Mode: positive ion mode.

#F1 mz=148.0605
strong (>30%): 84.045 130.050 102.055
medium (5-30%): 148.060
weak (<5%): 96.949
C5H9NO4, seen as [M+H]+; assigned to glutamic acid, NC(CCC(=O)O)C(=O)O. Class: Carboxylic acids and derivatives. Estimated probability 0.93. Retention time: 12.4 min.
Peaks: 148.060: precursor; 130.050: C5H8NO3+ (loss of H2O); 102.055: C4H8NO2+ (loss of CH2O2); 84.045: C4H6NO+ (loss of CH2O2 + H2O)
Possible structures for C5H9NO4 [M+H]+ (probability): 93% glutamic acid, NC(CCC(=O)O)C(=O)O; 7% other

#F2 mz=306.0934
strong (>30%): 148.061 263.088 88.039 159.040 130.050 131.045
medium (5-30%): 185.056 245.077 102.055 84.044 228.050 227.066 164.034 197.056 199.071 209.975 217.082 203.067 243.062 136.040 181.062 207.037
C10H16N3O8+; most likely C10H15N3O8 as [M+H]+. No structure assigned. Class: Carboxylic acids and derivatives. Estimated probability 0.99. Retention time: 12.8 min.
Peaks: 263.088: C9H15N2O7+ (loss of HNCO); 245.077: C9H13N2O6+ (loss of CH3NO2); 243.062: C9H11N2O6+ (loss of CH5NO2); 228.050: C9H10NO6+ (loss of CH6N2O2); 227.066: C9H11N2O5+ (loss of CH5NO3); 217.082: C8H13N2O5+ (loss of C2H3NO3); 199.071: C8H11N2O4+; 197.056: C8H9N2O4+; 185.056: C7H9N2O4+; 181.062: C8H9N2O3+; 164.034: C8H6NO3+; 159.040: C5H7N2O4+; 148.061: C5H10NO4+; 136.040: C7H6NO2+; 131.045: C4H7N2O3+; 130.050: C5H8NO3+; 102.055: C4H8NO2+; 88.039: C3H6NO2+; 84.044: C4H6NO+
Possible structures for C10H15N3O8 [M+H]+ (probability): 23% NC(=O)NC(CC(=O)O)C(=O)NC(CCC(=O)O)C(=O)O (in silico); 77% other

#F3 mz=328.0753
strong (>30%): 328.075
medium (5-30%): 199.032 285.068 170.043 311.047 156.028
C10H15N3NaO8+; most likely C10H15N3O8 as [M+Na]+. No structure assigned. Class: Carboxylic acids and derivatives. Another ion of the same compound would help confirm this. Estimated probability 0.93. Retention time: 12.8 min.
Peaks: 328.075: precursor; 199.032: C5H8N2NaO5+; 170.043: C5H9NNaO4+

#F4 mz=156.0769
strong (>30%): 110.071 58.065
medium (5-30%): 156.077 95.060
C6H9N3O2, seen as [M+H]+; assigned to histidine, NC(Cc1c[nH]cn1)C(=O)O. Class: Carboxylic acids and derivatives. Estimated probability 0.90. Retention time: 14.9 min.
Peaks: 156.077: precursor; 110.071: C5H8N3+ histidine immonium; 95.060: C5H7N2+ (loss of CH3NO2); 58.065: C3H8N+ (loss of C3H2N2O2)
Possible structures for C6H9N3O2 [M+H]+ (probability): 90% histidine, NC(Cc1c[nH]cn1)C(=O)O; 10% other

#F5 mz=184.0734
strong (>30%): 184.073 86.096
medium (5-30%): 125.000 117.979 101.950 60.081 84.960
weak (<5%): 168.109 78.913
Composition C5H15NO4P+; not identified further. Estimated probability 1.00. Retention time: 14.9 min.
Peaks: 184.073: precursor; 125.000: C2H6O4P+ (loss of C3H9N); 86.096: C5H12N+ (loss of H3PO4); 60.081: C3H10N+

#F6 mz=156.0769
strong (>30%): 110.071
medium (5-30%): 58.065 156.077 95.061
C6H9N3O2, seen as [M+H]+; assigned to histidine, NC(Cc1c[nH]cn1)C(=O)O. Class: Carboxylic acids and derivatives. Estimated probability 0.90. Retention time: 15.2 min.
Peaks: 156.077: precursor; 110.071: C5H8N3+ histidine immonium; 95.061: C5H7N2+ (loss of CH3NO2); 58.065: C3H8N+ (loss of C3H2N2O2)
Possible structures for C6H9N3O2 [M+H]+ (probability): 90% histidine, NC(Cc1c[nH]cn1)C(=O)O; 10% other

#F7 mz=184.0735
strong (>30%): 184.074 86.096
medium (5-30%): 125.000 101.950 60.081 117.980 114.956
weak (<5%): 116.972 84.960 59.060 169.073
Composition C5H15NO4P+; not identified further. Estimated probability 0.99. Retention time: 15.6 min.
Peaks: 184.074: precursor; 125.000: C2H6O4P+ (loss of C3H9N); 86.096: C5H12N+ (loss of H3PO4); 60.081: C3H10N+

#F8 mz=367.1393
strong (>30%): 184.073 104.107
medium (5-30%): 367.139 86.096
Composition C10H29N2O8P2+; not identified further. Another ion of the same compound would help confirm this. Estimated probability 0.91. Retention time: 17.1 min.
Peaks: 367.139: precursor; 184.073: C5H15NO4P+; 104.107: C5H14NO+; 86.096: C5H12N+

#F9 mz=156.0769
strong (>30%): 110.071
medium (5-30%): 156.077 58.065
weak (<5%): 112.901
C6H10N3O2+; most likely C6H9N3O2 as [M+H]+. No structure assigned. Estimated probability 0.94. Retention time: 19.0 min.
Peaks: 156.077: precursor; 110.071: C5H8N3+ (loss of CH2O2); 58.065: C3H8N+ (loss of C3H2N2O2)
Possible structures for C6H9N3O2 [M+H]+ (probability): 34% histidine, NC(Cc1c[nH]cn1)C(=O)O; 66% other

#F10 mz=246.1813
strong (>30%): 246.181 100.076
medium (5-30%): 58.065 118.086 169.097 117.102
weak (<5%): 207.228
Composition C11H24N3O3+; not identified further. Class: Carboxylic acids and derivatives. Estimated probability 1.00. Retention time: 19.8 min.
Peaks: 246.181: precursor; 169.097: C8H13N2O2+ (loss of C3H11NO); 118.086: C5H12NO2+; 117.102: C5H13N2O+; 100.076: C5H10NO+; 58.065: C3H8N+
Possible structures for C11H24N3O3 [M]+ (probability): 22% C[N+](C)(C)CC(=O)NCCCCC(N)C(=O)O; 12% C[N+](C)(C)CC(=O)NC(CCCCN)C(=O)O (in silico); 66% other

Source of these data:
Instrument: Q Exactive HF
Preparation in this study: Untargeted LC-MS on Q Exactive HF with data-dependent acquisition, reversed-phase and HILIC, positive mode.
Study design: Study of how the MYC co-factor Host Cell Factor-1 contributes to MYC-driven gene expression in a B cell lymphoma model using loss and gain of function.
Method: HILIC, positive mode, DDA
Run type: pooled QC
Project: Metabolomics Workbench ST001429 - GNPS MYC regulates ribosome biogenesis and mitochondrial gene expression programs through its interaction with Host Cell Factor-1
